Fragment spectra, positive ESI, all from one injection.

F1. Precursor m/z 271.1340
79.0552 (19) (C6H7+)
81.0708 (15) (C6H9+)
91.0551 (35) (C7H7+)
105.0706 (16) (C8H9+)
107.0499 (17) (C7H7O+)
117.0706 (52) (C9H9+)
119.0863 (20) (C9H11+)
129.0705 (44) (C10H9+)
131.0861 (47) (C10H11+)
139.0581 (16)
140.0616 (22)
141.0705 (23) (C11H9+)
143.0862 (21) (C11H11+)
145.0654 (16) (C10H9O+)
147.0811 (15) (C10H11O+)
155.0862 (26) (C12H11+)
157.0876 (16) (C8H13O3+)
157.1014 (31) (C12H13+)
159.0810 (28) (C11H11O+)
160.0889 (16) (C11H12O+•)
165.0702 (14) (C13H9+)
165.0887 (41)
167.0862 (41) (C13H11+)
168.0940 (21) (C13H12+•)
169.1019 (38) (C13H13+)
170.1097 (16) (C13H14+•)
179.0861 (21) (C14H11+)
181.1018 (23) (C14H13+)
192.0939 (14) (C15H12+•)
197.1333 (21) (C15H17+)
207.1176 (60) (C16H15+)
225.1283 (45) (C16H17O+)
235.1125 (27) (C17H15O+)
240.2330 (48)
253.1230 (65) (C17H17O2+)
271.1329 (100) (precursor)
Call: The ion is C17H19O3+. RT 6.2 min.

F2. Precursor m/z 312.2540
79.0551 (5) (C6H7+)
81.0345 (3)
81.0708 (8) (C6H9+)
83.0864 (4) (C6H11+)
85.1021 (13) (C6H13+)
91.0551 (5) (C7H7+)
93.0707 (8) (C7H9+)
95.0500 (8) (C6H7O+)
95.0864 (6) (C7H11+)
97.1020 (4)
105.0706 (5) (C8H9+)
107.0863 (9) (C8H11+)
109.1019 (10) (C8H13+)
113.0968 (14) (C7H13O+)
119.0862 (4)
121.1018 (4) (C9H13+)
123.0811 (3)
123.1176 (3)
125.0968 (4) (C8H13O+)
131.0861 (3)
133.1019 (7) (C10H13+)
135.1173 (3)
147.1174 (8) (C11H15+)
149.0967 (5) (C10H13O+)
151.1124 (7) (C10H15O+)
161.1330 (3)
165.1281 (36) (C11H17O+)
170.1183 (6) (C9H16NO2+)
179.1436 (4) (C12H19O+)
182.1546 (4)
207.1384 (4)
241.1955 (2)
259.2068 (6) (C18H27O+)
277.2172 (100) (C18H29O2+)
294.2437 (24) (C18H32NO2+)
295.2278 (55) (C18H31O3+)
Call: The ion is C18H34NO3+. RT 6.2 min.

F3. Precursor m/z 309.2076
83.0864 (5) (C6H11+)
93.0708 (8) (C7H9+)
95.0863 (6) (C7H11+)
97.0656 (5) (C6H9O+)
105.0706 (3)
107.0864 (5) (C8H11+)
109.1020 (6) (C8H13+)
111.0812 (27) (C7H11O+)
113.0605 (20) (C6H9O2+)
119.0863 (10) (C9H11+)
121.1019 (51) (C9H13+)
123.0811 (100) (C8H11O+)
125.0968 (14) (C8H13O+)
133.1018 (6) (C10H13+)
135.1176 (4) (C10H15+)
137.0968 (5) (C9H13O+)
139.1123 (19) (C9H15O+)
141.0916 (6) (C8H13O2+)
145.1017 (11) (C11H13+)
147.1174 (10) (C11H15+)
153.0915 (11) (C9H13O2+)
159.1174 (20) (C12H15+)
163.1123 (31) (C11H15O+)
171.1021 (6) (C9H15O3+)
171.1176 (5)
175.1122 (5) (C12H15O+)
185.1333 (3)
187.1488 (18) (C14H19+)
191.1436 (7) (C13H19O+)
197.1330 (4)
199.1486 (5) (C15H19+)
215.1439 (9) (C15H19O+)
233.1545 (5) (C15H21O2+)
251.1650 (56) (C15H23O3+)
273.1856 (3)
309.2050 (4) (precursor)
Call: The ion is C18H29O4+. RT 6.2 min.

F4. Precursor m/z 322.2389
87.0451 (2)
107.0497 (4)
149.0605 (8) (C9H9O2+)
163.1123 (17) (C11H15O+)
192.1027 (1)
193.0868 (4)
210.1133 (66) (C11H16NO3+)
219.1754 (6) (C15H23O+)
248.1654 (1)
249.1490 (2)
266.1760 (100) (C15H24NO3+)
322.2390 (7) (precursor)
Call: C19H32NO3+; most likely C19H31NO3 as [M+H]+. No structure assigned. RT 6.2 min.
Possible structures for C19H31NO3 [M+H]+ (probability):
CC(C)(C)c1cc(CCC(=O)NCCO)cc(C(C)(C)C)c1O 0.13
CC(C)(C)c1cc(CCC(=O)OCCN)cc(C(C)(C)C)c1O (in silico) 0.04
none of these 0.83

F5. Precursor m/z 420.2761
79.0551 (67) (C6H7+)
81.0708 (80) (C6H9+)
91.0551 (77) (C7H7+)
93.0707 (90) (C7H9+)
95.0864 (62) (C7H11+)
105.0706 (73) (C8H9+)
107.0499 (37) (C7H7O+)
107.0863 (37) (C8H11+)
117.0706 (94) (C9H9+)
119.0862 (52) (C9H11+)
121.1019 (37) (C9H13+)
125.0967 (33) (C8H13O+)
129.0705 (69) (C10H9+)
131.0861 (100) (C10H11+)
133.0654 (30) (C9H9O+)
133.1017 (34) (C10H13+)
141.0704 (34) (C11H9+)
143.0861 (63) (C11H11+)
145.0653 (28) (C10H9O+)
145.1017 (49) (C11H13+)
155.0861 (59) (C12H11+)
157.1017 (51) (C12H13+)
159.1173 (34) (C12H15+)
167.0861 (54) (C13H11+)
169.1018 (67) (C13H13+)
171.1174 (37) (C13H15+)
181.1018 (60) (C14H13+)
183.1175 (45) (C14H15+)
185.1331 (29) (C14H17+)
195.1177 (49) (C15H15+)
195.1387 (39) (C12H19O2+)
197.1332 (37) (C15H17+)
207.1175 (41) (C16H15+)
209.1331 (38) (C16H17+)
349.2172 (47) (C24H29O2+)
367.2279 (42) (C24H31O3+)
Call: The ion is C24H38NO5+. RT 6.2 min.

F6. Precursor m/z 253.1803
81.0708 (12) (C6H9+)
83.0865 (29) (C6H11+)
85.0658 (9) (C5H9O+)
95.0864 (26) (C7H11+)
97.0655 (7) (C6H9O+)
107.0863 (47) (C8H11+)
109.1020 (34) (C8H13+)
111.0449 (18) (C6H7O2+)
111.0813 (17) (C7H11O+)
113.0605 (10) (C6H9O2+)
119.0862 (16) (C9H11+)
121.1019 (31) (C9H13+)
123.0812 (12) (C8H11O+)
123.1175 (13) (C9H15+)
125.0967 (32) (C8H13O+)
127.1124 (7) (C8H15O+)
133.1018 (18) (C10H13+)
135.0811 (41) (C9H11O+)
135.1174 (13) (C10H15+)
137.0967 (26) (C9H13O+)
147.1173 (7) (C11H15+)
149.1332 (12) (C11H17+)
151.1123 (7) (C10H15O+)
159.1175 (35) (C12H15+)
173.1334 (10) (C13H17+)
175.1127 (13) (C12H15O+)
175.1489 (40) (C13H19+)
177.1281 (38) (C12H17O+)
177.1641 (10) (C13H21+)
189.1646 (11) (C14H21+)
193.1595 (34) (C13H21O+)
199.1489 (12) (C15H19+)
212.1483 (15)
217.1596 (100) (C15H21O+)
235.1700 (43) (C15H23O2+)
253.1805 (26) (precursor)
Call: The ion is C15H25O3+. RT 6.2 min.

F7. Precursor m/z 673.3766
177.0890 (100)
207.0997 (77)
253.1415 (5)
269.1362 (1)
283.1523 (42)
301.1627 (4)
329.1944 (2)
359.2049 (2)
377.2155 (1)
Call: Not annotated. RT 6.2 min.

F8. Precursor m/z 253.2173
81.0708 (42) (C6H9+)
83.0864 (35) (C6H11+)
85.0657 (36) (C5H9O+)
93.0708 (17) (C7H9+)
95.0864 (96) (C7H11+)
97.1020 (16) (C7H13+)
99.0813 (9) (C6H11O+)
105.0707 (10) (C8H9+)
107.0863 (89) (C8H11+)
109.1020 (100) (C8H13+)
111.0812 (12) (C7H11O+)
111.1175 (8) (C8H15+)
119.0863 (27) (C9H11+)
121.1019 (87) (C9H13+)
123.0811 (15) (C8H11O+)
123.1175 (40) (C9H15+)
125.0967 (19) (C8H13O+)
133.1018 (19) (C10H13+)
135.1174 (26) (C10H15+)
137.0967 (14) (C9H13O+)
137.1331 (39) (C10H17+)
139.1123 (10) (C9H15O+)
147.1175 (16)
149.1331 (11) (C11H17+)
159.1175 (11)
161.1332 (20)
175.1488 (18) (C13H19+)
177.1287 (13)
177.1645 (66) (C13H21+)
193.1596 (9) (C13H21O+)
212.1484 (17)
217.1600 (13)
217.1957 (44) (C16H25+)
235.1702 (14)
235.2062 (9) (C16H27O+)
253.2168 (9) (precursor)
Call: The ion is C16H29O2+. RT 6.3 min.

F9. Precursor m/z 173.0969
79.0552 (55) (C6H7+)
80.0629 (4)
88.0765 (11)
89.0798 (6)
91.0551 (12) (C7H7+)
95.0500 (23) (C6H7O+)
95.0865 (7)
97.0656 (9) (C6H9O+)
99.0042 (8)
100.1132 (4)
102.0920 (3)
103.0955 (5)
105.0456 (5)
105.0707 (13) (C8H9+)
107.0500 (22) (C7H7O+)
109.1018 (6)
115.0551 (8) (C9H7+)
117.0706 (34) (C9H9+)
122.0199 (37)
129.0707 (5) (C10H9+)
130.0659 (5)
130.0782 (8) (C10H10+•)
131.0498 (26) (C9H7O+)
131.0862 (15) (C10H11+)
132.0042 (10)
132.0578 (5)
143.0859 (5) (C11H11+)
144.0576 (25) (C10H8O+•)
145.0656 (58) (C10H9O+)
145.0766 (11)
145.1017 (29) (C11H13+)
150.0148 (53)
155.0609 (6)
155.0861 (12) (C12H11+)
158.0733 (26) (C11H10O+•)
173.0965 (100) (precursor)
Call: The ion is C12H13O+. RT 6.3 min.

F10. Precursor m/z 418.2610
79.0551 (37) (C6H7+)
81.0707 (23) (C6H9+)
91.0551 (45) (C7H7+)
93.0707 (40) (C7H9+)
95.0500 (16) (C6H7O+)
95.0863 (17) (C7H11+)
105.0706 (42) (C8H9+)
107.0499 (30) (C7H7O+)
107.0863 (21) (C8H11+)
117.0705 (100) (C9H9+)
119.0498 (14) (C8H7O+)
119.0862 (24) (C9H11+)
129.0704 (35) (C10H9+)
131.0861 (52) (C10H11+)
133.0654 (24) (C9H9O+)
133.1017 (21) (C10H13+)
141.0704 (19) (C11H9+)
143.0860 (31) (C11H11+)
145.0653 (18) (C10H9O+)
145.1017 (25) (C11H13+)
155.0860 (28) (C12H11+)
157.1017 (29) (C12H13+)
159.0810 (14) (C11H11O+)
167.0860 (18) (C13H11+)
169.1017 (26) (C13H13+)
171.1173 (14) (C13H15+)
175.1123 (24) (C12H15O+)
179.0860 (14) (C14H11+)
181.1017 (23) (C14H13+)
183.1174 (20) (C14H15+)
184.1344 (15) (C10H18NO2+)
193.1020 (16) (C15H13+)
195.1176 (21) (C15H15+)
207.1176 (16) (C16H15+)
365.2122 (21) (C24H29O3+)
383.2225 (14) (C24H31O4+)
Call: The ion is C24H36NO5+. RT 6.3 min.

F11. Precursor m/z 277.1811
123.0812 (1)
177.1283 (1)
179.1074 (12) (C11H15O2+)
179.1425 (1)
219.1386 (2)
235.1701 (100) (C15H23O2+)
277.1808 (89) (precursor)
Call: The ion is C17H25O3+. RT 6.3 min.

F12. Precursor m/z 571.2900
81.0708 (1)
91.0550 (1)
93.0704 (1)
95.0864 (1)
105.0703 (1)
107.0859 (1)
109.1015 (1)
117.0703 (1)
119.0860 (1)
121.1015 (2)
123.0810 (1)
131.0858 (1)
133.1013 (1)
135.1169 (1)
136.0622 (1)
145.1014 (1)
147.1167 (1)
149.1327 (1)
157.1011 (1)
159.1175 (1)
163.0729 (1)
165.0891 (1)
177.0890 (3) (C9H14NaO2+)
203.0535 (2)
207.0998 (2) (C10H16NaO3+)
239.1254 (1)
283.1512 (1)
297.1832 (4) (C18H26NaO2+)
356.2691 (1)
374.2778 (1)
381.1902 (2)
391.2258 (19) (C24H32NaO3+)
393.2415 (51) (C24H34NaO3+)
409.2365 (1)
453.2284 (1)
571.2900 (100) (precursor)
Call: The ion is C30H44NaO9+. RT 6.4 min.

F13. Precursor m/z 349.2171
79.0549 (30) (C6H7+)
81.0705 (26) (C6H9+)
91.0548 (29) (C7H7+)
93.0704 (28) (C7H9+)
95.0861 (19) (C7H11+)
105.0703 (36) (C8H9+)
117.0702 (31) (C9H9+)
119.0858 (18) (C9H11+)
121.1015 (14) (C9H13+)
129.0701 (56) (C10H9+)
131.0857 (33) (C10H11+)
141.0700 (26) (C11H9+)
143.0857 (37) (C11H11+)
145.1013 (20) (C11H13+)
155.0856 (53) (C12H11+)
157.1013 (33) (C12H13+)
167.0857 (50) (C13H11+)
169.1013 (49) (C13H13+)
171.1169 (19) (C13H15+)
179.0857 (17) (C14H11+)
181.1013 (51) (C14H13+)
183.1170 (33) (C14H15+)
185.1326 (37) (C14H17+)
193.1014 (25) (C15H13+)
195.1170 (36) (C15H15+)
197.1327 (25) (C15H17+)
207.1170 (30) (C16H15+)
209.1326 (40) (C16H17+)
221.1324 (20)
223.1482 (22)
237.1639 (36)
238.1717 (44)
263.1795 (17)
303.2105 (18)
331.2057 (19)
349.2164 (100) (precursor)
Call: The ion is C24H29O2+. RT 6.4 min.

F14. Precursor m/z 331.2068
81.0708 (3) (C6H9+)
95.0864 (4) (C7H11+)
129.0705 (4) (C10H9+)
145.1017 (3) (C11H13+)
167.0861 (5) (C13H11+)
169.1019 (4) (C13H13+)
179.0863 (4) (C14H11+)
181.1019 (5) (C14H13+)
193.1022 (4) (C15H13+)
195.1175 (4) (C15H15+)
205.1019 (5) (C16H13+)
207.1176 (7) (C16H15+)
209.1331 (4) (C16H17+)
219.1178 (5) (C17H15+)
221.0975 (3) (C16H13O+)
221.1330 (4) (C17H17+)
231.1178 (3) (C18H15+)
233.1332 (6) (C18H17+)
235.1127 (5) (C17H15O+)
235.1488 (4) (C18H19+)
237.1284 (4) (C17H17O+)
237.1646 (6) (C18H21+)
247.1489 (7) (C19H19+)
249.1283 (4) (C18H17O+)
249.1647 (3) (C19H21+)
257.1330 (4) (C20H17+)
261.1287 (5) (C19H17O+)
261.1648 (3) (C20H21+)
263.1803 (3) (C20H23+)
271.1486 (3) (C21H19+)
275.1443 (8) (C20H19O+)
287.1801 (3) (C22H23+)
289.1601 (4) (C21H21O+)
303.2112 (12) (C23H27+)
313.1960 (16) (C24H25+)
331.2069 (100) (precursor)
Call: Ion formula probably C24H27O+. RT 6.4 min.

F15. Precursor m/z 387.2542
79.0552 (97) (C6H7+)
81.0708 (89) (C6H9+)
91.0551 (100) (C7H7+)
93.0708 (78) (C7H9+)
95.0500 (22) (C6H7O+)
95.0864 (53) (C7H11+)
105.0707 (100) (C8H9+)
107.0499 (52) (C7H7O+)
107.0863 (70) (C8H11+)
109.1019 (39) (C8H13+)
117.0707 (62) (C9H9+)
119.0862 (57) (C9H11+)
121.1019 (29) (C9H13+)
129.0706 (48) (C10H9+)
131.0497 (17) (C9H7O+)
131.0862 (95) (C10H11+)
133.0654 (27) (C9H9O+)
133.1019 (91) (C10H13+)
135.1174 (92) (C10H15+)
143.0860 (35) (C11H11+)
145.0654 (34) (C10H9O+)
145.1018 (70) (C11H13+)
147.1175 (30) (C11H15+)
149.1331 (71) (C11H17+)
153.1279 (17) (C10H17O+)
155.0859 (23) (C12H11+)
157.0657 (17) (C11H9O+)
157.1019 (52) (C12H13+)
159.0810 (24) (C11H11O+)
159.1175 (26) (C12H15+)
161.1332 (61) (C12H17+)
171.1178 (21) (C13H15+)
173.0969 (43) (C12H13O+)
185.0968 (34) (C13H13O+)
203.1071 (26) (C13H15O2+)
351.2322 (20) (C24H31O2+)
Call: C24H35O4+; most likely C24H34O4 as [M+H]+. No structure assigned. RT 6.4 min.

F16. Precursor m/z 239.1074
81.0710 (1)
94.0296 (8)
95.0863 (2)
99.0815 (2)
107.0864 (1)
109.1019 (2)
118.0658 (3)
121.1018 (4)
123.0811 (12) (C8H11O+)
123.1175 (3)
129.0705 (3)
141.0707 (2)
143.0868 (2)
152.0625 (2)
153.0705 (12) (C12H9+)
154.0783 (33) (C12H10+•)
155.0861 (9) (C12H11+)
156.0939 (1)
163.1126 (2)
165.0705 (12) (C13H9+)
167.0862 (11) (C13H11+)
169.1018 (1)
171.0812 (3)
178.0784 (40) (C14H10+•)
179.0862 (9) (C14H11+)
183.1174 (1)
191.0866 (2)
193.1020 (93) (C15H13+)
195.1181 (2)
202.0785 (4)
203.0863 (21) (C16H11+)
206.0734 (13) (C15H10O+•)
211.1124 (15) (C15H15O+)
219.0820 (2)
221.0969 (100) (C16H13O+)
239.1074 (83) (precursor)
Call: The ion is C16H15O2+. RT 6.4 min.

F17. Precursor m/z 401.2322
79.0552 (44) (C6H7+)
81.0708 (46) (C6H9+)
91.0551 (54) (C7H7+)
93.0708 (42) (C7H9+)
95.0499 (24) (C6H7O+)
95.0864 (27) (C7H11+)
97.0657 (16) (C6H9O+)
103.0550 (20) (C8H7+)
105.0707 (54) (C8H9+)
107.0499 (36) (C7H7O+)
107.0863 (60) (C8H11+)
109.1019 (29) (C8H13+)
117.0705 (40) (C9H9+)
119.0499 (16) (C8H7O+)
119.0862 (26) (C9H11+)
121.0654 (17) (C8H9O+)
121.1019 (22) (C9H13+)
125.0967 (100) (C8H13O+)
129.0705 (31) (C10H9+)
131.0862 (35) (C10H11+)
133.0654 (21) (C9H9O+)
133.1018 (53) (C10H13+)
135.1172 (17) (C10H15+)
143.0861 (23) (C11H11+)
145.0655 (21) (C10H9O+)
145.1018 (29) (C11H13+)
147.0447 (27) (C9H7O2+)
147.1173 (27) (C11H15+)
151.1123 (16) (C10H15O+)
155.0863 (20) (C12H11+)
157.0655 (44) (C11H9O+)
171.0811 (19) (C12H11O+)
183.0811 (18) (C13H11O+)
365.2129 (18) (C24H29O3+)
383.2230 (18) (C24H31O4+)
401.2336 (19) (precursor)
Call: The ion is C24H33O5+. RT 6.4 min.

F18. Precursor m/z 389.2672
79.0551 (73) (C6H7+)
81.0708 (89) (C6H9+)
91.0551 (67) (C7H7+)
93.0707 (77) (C7H9+)
95.0499 (16) (C6H7O+)
95.0864 (70) (C7H11+)
105.0707 (100) (C8H9+)
107.0499 (41) (C7H7O+)
107.0863 (69) (C8H11+)
109.1019 (36) (C8H13+)
117.0706 (40) (C9H9+)
119.0862 (59) (C9H11+)
121.1019 (54) (C9H13+)
129.0706 (30) (C10H9+)
131.0862 (68) (C10H11+)
133.0654 (58) (C9H9O+)
133.1017 (51) (C10H13+)
135.1174 (61) (C10H15+)
143.0862 (26) (C11H11+)
145.1018 (47) (C11H13+)
147.0812 (17) (C10H11O+)
147.1175 (33) (C11H15+)
149.1333 (17) (C11H17+)
157.1019 (28) (C12H13+)
159.0813 (16) (C11H11O+)
159.1176 (38) (C12H15+)
161.1332 (37) (C12H17+)
163.1491 (16) (C12H19+)
169.1017 (16) (C13H13+)
171.1175 (26) (C13H15+)
173.1332 (16) (C13H17+)
177.0892 (32) (C9H14NaO2+)
185.1334 (26) (C14H17+)
187.1486 (18) (C14H19+)
207.0998 (16) (C10H16NaO3+)
353.2483 (27)
Call: Formula only (level 4): C22H38O4, [M+Na]+. RT 6.4 min.

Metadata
The study covers: Epicoccum, Bacillus
MS platform: Q Exactive
Preparation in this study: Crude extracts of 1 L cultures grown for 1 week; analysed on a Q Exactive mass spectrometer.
Study design: Crude extracts of fungal and bacterial strains isolated from citrus trees under high citrus greening (HLB) pressure were profiled by LC-MS. All strains inhibited Liberibacter crescens in vitro. The design has no replicated comparison groups.
Material: crude extract of culture
Time: 1 week
Project: Florida Citrus Strains crude extracts - 02212020
